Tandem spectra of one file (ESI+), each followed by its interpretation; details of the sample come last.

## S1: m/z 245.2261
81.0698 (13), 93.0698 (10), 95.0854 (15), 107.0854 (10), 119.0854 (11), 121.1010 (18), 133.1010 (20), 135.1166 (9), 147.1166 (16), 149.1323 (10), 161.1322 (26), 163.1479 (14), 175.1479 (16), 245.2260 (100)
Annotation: Composition C18H29+; not identified further. RT 363 s.
Peaks:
81.0698 C6H9+
93.0698 C7H9+
95.0854 C7H11+
107.0854 C8H11+
119.0854 C9H11+
133.1010 C10H13+
135.1166 C10H15+
147.1166 C11H15+ (C7H14 lost)
149.1323 C11H17+ (C7H12 lost)
161.1322 C12H17+ (C6H12 lost)
163.1479 C12H19+ (C6H10 lost)
175.1479 C13H19+ (C5H10 lost)
245.2260 C18H29+ (precursor)

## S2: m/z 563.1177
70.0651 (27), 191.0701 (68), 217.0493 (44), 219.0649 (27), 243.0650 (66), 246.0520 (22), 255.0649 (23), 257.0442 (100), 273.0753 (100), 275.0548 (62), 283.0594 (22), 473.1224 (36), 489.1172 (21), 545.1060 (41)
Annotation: Formula only (level 4): C29H22O12, [M+H]+. RT 373 s.
Peaks:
191.0701 C11H11O3+
217.0493 C12H9O4+
219.0649 C12H11O4+
243.0650 C14H11O4+
246.0520 C13H10O5+•
255.0649 C15H11O4+
257.0442 C14H9O5+
273.0753 C15H13O5+
275.0548 C14H11O6+
283.0594 C16H11O5+
473.1224 C27H21O8+ (C2H2O4 lost)
489.1172 C27H21O9+ (C2H2O3 lost)
545.1060 C29H21O11+ (H2O lost)

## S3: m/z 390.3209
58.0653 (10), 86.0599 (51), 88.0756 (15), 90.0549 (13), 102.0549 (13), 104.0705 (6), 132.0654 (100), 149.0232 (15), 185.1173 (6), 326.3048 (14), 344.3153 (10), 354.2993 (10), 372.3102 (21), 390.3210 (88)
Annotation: C21H44NO5+; most likely C21H43NO5 as [M+H]+. No structure assigned. RT 362 s.
Peaks:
58.0653 C3H8N+
86.0599 C4H8NO+
88.0756 C4H10NO+
90.0549 C3H8NO2+
102.0549 C4H8NO2+
104.0705 C4H10NO2+
132.0654 C5H10NO3+
185.1173 C10H17O3+
326.3048 C20H40NO2+ (CH2O2 + H2O lost)
344.3153 C20H42NO3+ (CH2O2 lost)
354.2993 C21H40NO3+ (2 H2O lost)
372.3102 C21H42NO4+ (H2O lost)
390.3210 C21H44NO5+ (precursor)

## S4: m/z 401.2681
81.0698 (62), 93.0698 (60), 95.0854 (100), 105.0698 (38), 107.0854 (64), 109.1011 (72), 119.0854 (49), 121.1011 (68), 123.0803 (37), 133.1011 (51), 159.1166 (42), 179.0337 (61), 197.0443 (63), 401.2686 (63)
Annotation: Composition C25H37O4+; not identified further. RT 367 s.
Peaks:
81.0698 C6H9+
93.0698 C7H9+
95.0854 C7H11+
105.0698 C8H9+
107.0854 C8H11+
109.1011 C8H13+
119.0854 C9H11+
123.0803 C8H11O+
133.1011 C10H13+
159.1166 C12H15+
179.0337 C9H7O4+
401.2686 C25H37O4+ (precursor)

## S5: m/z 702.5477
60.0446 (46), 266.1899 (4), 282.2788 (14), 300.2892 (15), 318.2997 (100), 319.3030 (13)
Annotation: No confident match or formula. RT 356 s.

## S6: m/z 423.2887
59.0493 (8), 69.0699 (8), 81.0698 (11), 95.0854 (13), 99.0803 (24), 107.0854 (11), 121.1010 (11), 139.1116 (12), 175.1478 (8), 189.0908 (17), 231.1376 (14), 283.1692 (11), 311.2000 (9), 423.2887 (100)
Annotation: Ion formula probably C28H39O3+. RT 371 s.
Peaks:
59.0493 C3H7O+
69.0699 C5H9+
81.0698 C6H9+
95.0854 C7H11+
99.0803 C6H11O+
107.0854 C8H11+
139.1116 C9H15O+
175.1478 C13H19+
189.0908 C12H13O2+
231.1376 C15H19O2+
283.1692 C19H23O2+
311.2000 C21H27O2+
423.2887 C28H39O3+ (precursor)

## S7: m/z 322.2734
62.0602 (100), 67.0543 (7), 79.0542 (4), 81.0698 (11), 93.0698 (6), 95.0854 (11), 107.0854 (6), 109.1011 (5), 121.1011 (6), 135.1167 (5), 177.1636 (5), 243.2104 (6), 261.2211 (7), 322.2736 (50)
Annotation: Composition C20H36NO2+; not identified further. Likely class: Organonitrogen compounds. RT 365 s.
Peaks:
62.0602 C2H8NO+
67.0543 C5H7+
81.0698 C6H9+
93.0698 C7H9+
95.0854 C7H11+
107.0854 C8H11+
109.1011 C8H13+
135.1167 C10H15+
177.1636 C13H21+
243.2104 C18H27+ (C2H9NO2 lost)
261.2211 C18H29O+ (C2H7NO lost)
322.2736 C20H36NO2+ (precursor)

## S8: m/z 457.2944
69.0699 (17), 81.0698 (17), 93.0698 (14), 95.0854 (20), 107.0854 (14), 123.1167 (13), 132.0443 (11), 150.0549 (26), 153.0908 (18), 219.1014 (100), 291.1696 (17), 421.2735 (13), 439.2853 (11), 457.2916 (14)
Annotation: Composition C28H41O5+; not identified further. RT 370 s.
Peaks:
69.0699 C5H9+
81.0698 C6H9+
93.0698 C7H9+
95.0854 C7H11+
107.0854 C8H11+
123.1167 C9H15+
153.0908 C9H13O2+
219.1014 C13H15O3+
421.2735 C28H37O3+ (2 H2O lost)
439.2853 C28H39O4+ (H2O lost)
457.2916 C28H41O5+ (precursor)

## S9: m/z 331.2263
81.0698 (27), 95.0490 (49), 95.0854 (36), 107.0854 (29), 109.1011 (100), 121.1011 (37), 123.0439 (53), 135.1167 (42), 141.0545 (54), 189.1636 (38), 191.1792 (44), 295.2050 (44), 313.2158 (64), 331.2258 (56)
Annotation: C21H31O3+; most likely C21H30O3 as [M+H]+. No structure assigned. RT 366 s.
Peaks:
81.0698 C6H9+
95.0490 C6H7O+
95.0854 C7H11+
107.0854 C8H11+
109.1011 C8H13+
123.0439 C7H7O2+
135.1167 C10H15+
141.0545 C7H9O3+
189.1636 C14H21+
191.1792 C14H23+
295.2050 C21H27O+ (2 H2O lost)
313.2158 C21H29O2+ (H2O lost)
331.2258 C21H31O3+ (precursor)

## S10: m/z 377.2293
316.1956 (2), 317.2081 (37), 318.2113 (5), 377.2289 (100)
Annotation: Composition C20H34NaO5+; not identified further. RT 372 s.
Peaks:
317.2081 C18H30NaO3+ (C2H4O2 lost)
377.2289 C20H34NaO5+ (precursor)

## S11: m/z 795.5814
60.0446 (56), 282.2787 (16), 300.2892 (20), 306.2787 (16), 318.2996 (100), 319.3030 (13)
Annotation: No confident match or formula. RT 356 s.

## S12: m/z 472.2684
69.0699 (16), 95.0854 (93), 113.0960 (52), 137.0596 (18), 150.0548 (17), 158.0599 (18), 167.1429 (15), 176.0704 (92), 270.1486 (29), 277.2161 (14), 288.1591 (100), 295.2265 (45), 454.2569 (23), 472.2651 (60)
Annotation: Not annotated. RT 357 s.

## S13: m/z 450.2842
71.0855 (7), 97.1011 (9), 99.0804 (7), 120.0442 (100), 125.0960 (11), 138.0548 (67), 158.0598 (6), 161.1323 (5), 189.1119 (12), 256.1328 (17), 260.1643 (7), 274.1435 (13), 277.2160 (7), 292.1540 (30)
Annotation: C25H40NO6+; most likely C25H39NO6 as [M+H]+. No structure assigned. RT 355 s.
Peaks:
71.0855 C5H11+
97.1011 C7H13+
99.0804 C6H11O+
120.0442 C7H6NO+
125.0960 C8H13O+
138.0548 C7H8NO2+
158.0598 C10H8NO+
161.1323 C12H17+
189.1119 C9H17O4+
260.1643 C16H22NO2+
274.1435 C16H20NO3+
277.2160 C18H29O2+
292.1540 C16H22NO4+

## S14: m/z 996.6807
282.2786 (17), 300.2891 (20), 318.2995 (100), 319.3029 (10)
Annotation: Unassigned. RT 361 s.

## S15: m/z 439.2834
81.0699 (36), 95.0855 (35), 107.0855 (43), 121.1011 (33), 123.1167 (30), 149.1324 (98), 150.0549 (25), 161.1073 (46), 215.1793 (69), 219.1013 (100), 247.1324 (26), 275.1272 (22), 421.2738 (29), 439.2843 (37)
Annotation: The ion is best explained as C28H39O4+. RT 367 s.
Peaks:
81.0699 C6H9+
95.0855 C7H11+
107.0855 C8H11+
123.1167 C9H15+
149.1324 C11H17+
215.1793 C16H23+
219.1013 C13H15O3+
247.1324 C15H19O3+
275.1272 C16H19O4+
421.2738 C28H37O3+ (H2O lost)
439.2843 C28H39O4+ (precursor)

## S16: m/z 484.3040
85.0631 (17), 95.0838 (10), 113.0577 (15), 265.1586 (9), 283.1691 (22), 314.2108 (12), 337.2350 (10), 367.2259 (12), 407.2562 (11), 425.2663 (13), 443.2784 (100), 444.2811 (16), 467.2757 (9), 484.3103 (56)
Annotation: No annotation. RT 361 s.

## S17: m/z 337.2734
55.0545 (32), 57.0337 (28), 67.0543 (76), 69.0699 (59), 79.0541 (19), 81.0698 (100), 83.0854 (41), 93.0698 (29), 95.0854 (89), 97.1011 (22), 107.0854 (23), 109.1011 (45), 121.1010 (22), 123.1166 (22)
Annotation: No confident match or formula. RT 373 s.

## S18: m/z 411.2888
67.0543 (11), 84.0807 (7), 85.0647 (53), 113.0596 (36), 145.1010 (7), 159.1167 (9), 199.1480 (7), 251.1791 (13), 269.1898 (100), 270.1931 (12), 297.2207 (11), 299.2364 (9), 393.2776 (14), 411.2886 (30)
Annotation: Composition C27H39O3+; not identified further. RT 368 s.
Peaks:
67.0543 C5H7+
85.0647 C5H9O+
113.0596 C6H9O2+
145.1010 C11H13+
159.1167 C12H15+
199.1480 C15H19+
251.1791 C19H23+
269.1898 C19H25O+
297.2207 C21H29O+
299.2364 C21H31O+
393.2776 C27H37O2+ (H2O lost)
411.2886 C27H39O3+ (precursor)

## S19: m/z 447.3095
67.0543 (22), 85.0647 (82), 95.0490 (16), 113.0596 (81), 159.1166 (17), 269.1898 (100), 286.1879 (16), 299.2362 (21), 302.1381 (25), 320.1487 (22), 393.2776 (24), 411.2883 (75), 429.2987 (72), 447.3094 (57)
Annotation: Composition C27H43O5+; not identified further. Likely class: Steroids and steroid derivatives. RT 356 s.
Peaks:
67.0543 C5H7+
85.0647 C5H9O+
95.0490 C6H7O+
113.0596 C6H9O2+
159.1166 C12H15+
269.1898 C19H25O+
299.2362 C21H31O+
393.2776 C27H37O2+ (3 H2O lost)
411.2883 C27H39O3+ (2 H2O lost)
429.2987 C27H41O4+ (H2O lost)
447.3094 C27H43O5+ (precursor)

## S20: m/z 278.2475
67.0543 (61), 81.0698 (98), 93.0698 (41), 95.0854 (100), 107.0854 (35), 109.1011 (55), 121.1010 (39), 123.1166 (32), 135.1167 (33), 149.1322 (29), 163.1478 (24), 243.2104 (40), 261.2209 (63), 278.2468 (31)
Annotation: Composition C18H32NO+; not identified further. RT 358 s.
Peaks:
67.0543 C5H7+
81.0698 C6H9+
93.0698 C7H9+
95.0854 C7H11+
107.0854 C8H11+
109.1011 C8H13+
123.1166 C9H15+
135.1167 C10H15+
149.1322 C11H17+
163.1478 C12H19+
243.2104 C18H27+ (H2O + NH3 lost)
261.2209 C18H29O+ (NH3 lost)
278.2468 C18H32NO+ (precursor)

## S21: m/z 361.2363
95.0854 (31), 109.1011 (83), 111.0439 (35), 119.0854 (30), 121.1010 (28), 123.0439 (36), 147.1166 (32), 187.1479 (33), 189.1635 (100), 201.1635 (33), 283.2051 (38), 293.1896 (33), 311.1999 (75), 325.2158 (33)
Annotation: Composition C22H33O4+; not identified further. Likely class: Prenol lipids. RT 363 s.
Peaks:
95.0854 C7H11+
109.1011 C8H13+
111.0439 C6H7O2+
119.0854 C9H11+
123.0439 C7H7O2+
147.1166 C11H15+
187.1479 C14H19+
189.1635 C14H21+
201.1635 C15H21+
283.2051 C20H27O+ (C2H6O3 lost)
293.1896 C21H25O+ (CH8O3 lost)
311.1999 C21H27O2+ (CH6O2 lost)
325.2158 C22H29O2+ (2 H2O lost)

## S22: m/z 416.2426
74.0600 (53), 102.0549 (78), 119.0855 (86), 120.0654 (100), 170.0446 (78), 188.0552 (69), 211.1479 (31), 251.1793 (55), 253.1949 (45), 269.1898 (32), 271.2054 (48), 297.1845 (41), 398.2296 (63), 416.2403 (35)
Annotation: C24H34NO5+; most likely C24H33NO5 as [M+H]+. No structure assigned. RT 366 s.
Peaks:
74.0600 C3H8NO+
102.0549 C4H8NO2+
119.0855 C9H11+
120.0654 C4H10NO3+
170.0446 C7H8NO4+
188.0552 C7H10NO5+
211.1479 C16H19+
251.1793 C19H23+
253.1949 C19H25+
269.1898 C19H25O+
271.2054 C19H27O+
297.1845 C20H25O2+
416.2403 C24H34NO5+ (precursor)

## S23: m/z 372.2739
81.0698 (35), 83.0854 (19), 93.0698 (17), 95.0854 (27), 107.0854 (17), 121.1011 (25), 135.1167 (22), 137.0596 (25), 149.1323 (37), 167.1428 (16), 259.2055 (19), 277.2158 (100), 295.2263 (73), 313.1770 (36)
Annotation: C20H38NO5+; most likely C20H34O5 as [M+NH4]+. No structure assigned. RT 371 s.
Peaks:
81.0698 C6H9+
83.0854 C6H11+
93.0698 C7H9+
95.0854 C7H11+
107.0854 C8H11+
135.1167 C10H15+
137.0596 C8H9O2+
149.1323 C11H17+
167.1428 C11H19O+
259.2055 C18H27O+
277.2158 C18H29O2+ (C2H9NO3 lost)
295.2263 C18H31O3+ (C2H7NO2 lost)

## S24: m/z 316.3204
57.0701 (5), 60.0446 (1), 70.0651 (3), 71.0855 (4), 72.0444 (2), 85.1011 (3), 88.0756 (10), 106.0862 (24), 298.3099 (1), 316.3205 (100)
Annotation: Composition C19H42NO2+; not identified further. RT 366 s.
Peaks:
57.0701 C4H9+
71.0855 C5H11+
85.1011 C6H13+
316.3205 C19H42NO2+ (precursor)

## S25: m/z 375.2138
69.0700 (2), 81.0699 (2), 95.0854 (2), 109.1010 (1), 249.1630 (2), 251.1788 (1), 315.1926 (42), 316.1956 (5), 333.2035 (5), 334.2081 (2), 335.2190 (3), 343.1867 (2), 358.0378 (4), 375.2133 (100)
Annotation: C20H32NaO5+; most likely C20H32O5 as [M+Na]+. No structure assigned. RT 356 s.
Ranked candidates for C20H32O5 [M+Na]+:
0.16 CC(=O)OC1CCC2C3C(O)CC4CC(O)OCC4(C)C3CCC12C
0.07 CC(=O)OC1C(O)C2C(C)(C)CCCC2(C)C2C(=O)CC(C)OC12C
0.77 something else
Peaks:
69.0700 C5H9+
81.0699 C6H9+
249.1630 C19H21+
315.1926 C18H28NaO3+ (C2H4O2 lost)
333.2035 C18H30NaO4+ (C2H2O lost)
375.2133 C20H32NaO5+ (precursor)

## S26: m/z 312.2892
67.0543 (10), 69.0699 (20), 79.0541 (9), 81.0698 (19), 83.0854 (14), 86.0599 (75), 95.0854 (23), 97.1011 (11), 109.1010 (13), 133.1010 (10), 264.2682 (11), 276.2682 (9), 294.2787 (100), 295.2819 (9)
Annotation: Composition C19H38NO2+; not identified further. RT 365 s.
Peaks:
67.0543 C5H7+
69.0699 C5H9+
79.0541 C6H7+
81.0698 C6H9+
83.0854 C6H11+
86.0599 C4H8NO+
95.0854 C7H11+
97.1011 C7H13+
109.1010 C8H13+
133.1010 C10H13+
264.2682 C18H34N+ (CH4O2 lost)
276.2682 C19H34N+ (2 H2O lost)
294.2787 C19H36NO+ (H2O lost)

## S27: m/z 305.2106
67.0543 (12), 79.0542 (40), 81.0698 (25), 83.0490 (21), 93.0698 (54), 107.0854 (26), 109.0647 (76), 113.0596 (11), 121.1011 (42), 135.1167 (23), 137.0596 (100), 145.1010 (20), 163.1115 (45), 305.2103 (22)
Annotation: Composition C19H29O3+; not identified further. RT 365 s.
Peaks:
67.0543 C5H7+
79.0542 C6H7+
81.0698 C6H9+
83.0490 C5H7O+
93.0698 C7H9+
107.0854 C8H11+
109.0647 C7H9O+
113.0596 C6H9O2+
135.1167 C10H15+
137.0596 C8H9O2+
145.1010 C11H13+
163.1115 C11H15O+
305.2103 C19H29O3+ (precursor)

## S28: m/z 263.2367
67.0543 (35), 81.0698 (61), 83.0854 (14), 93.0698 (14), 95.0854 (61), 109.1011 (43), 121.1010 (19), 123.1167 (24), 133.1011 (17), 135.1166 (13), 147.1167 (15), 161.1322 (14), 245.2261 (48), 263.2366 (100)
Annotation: Composition C18H31O+; not identified further. Likely class: Fatty Acyls. RT 371 s.
Peaks:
67.0543 C5H7+
81.0698 C6H9+
83.0854 C6H11+
93.0698 C7H9+
95.0854 C7H11+
109.1011 C8H13+
123.1167 C9H15+
133.1011 C10H13+
135.1166 C10H15+
147.1167 C11H15+
161.1322 C12H17+
245.2261 C18H29+ (H2O lost)
263.2366 C18H31O+ (precursor)

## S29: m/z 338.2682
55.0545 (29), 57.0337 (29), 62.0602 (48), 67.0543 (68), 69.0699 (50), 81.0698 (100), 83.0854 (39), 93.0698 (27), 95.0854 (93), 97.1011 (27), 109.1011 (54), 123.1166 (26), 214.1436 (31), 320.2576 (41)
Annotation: Unknown. RT 360 s.

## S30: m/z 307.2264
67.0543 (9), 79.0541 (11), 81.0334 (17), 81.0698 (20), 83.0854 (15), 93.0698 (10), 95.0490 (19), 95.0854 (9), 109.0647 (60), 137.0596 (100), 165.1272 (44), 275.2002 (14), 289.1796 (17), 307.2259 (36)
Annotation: Composition C19H31O3+; not identified further. RT 363 s.
Peaks:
67.0543 C5H7+
79.0541 C6H7+
81.0334 C5H5O+
81.0698 C6H9+
83.0854 C6H11+
93.0698 C7H9+
95.0490 C6H7O+
95.0854 C7H11+
109.0647 C7H9O+
137.0596 C8H9O2+
165.1272 C11H17O+
275.2002 C18H27O2+ (CH4O lost)
307.2259 C19H31O3+ (precursor)

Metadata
Source: Alternaria
MS platform: Q Exactive
Method: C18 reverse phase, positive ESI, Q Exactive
Material: fungal culture extract
Extract: ethyl acetate
Time: 3 weeks
Title: Chemical and Genetic Fungal Diversity
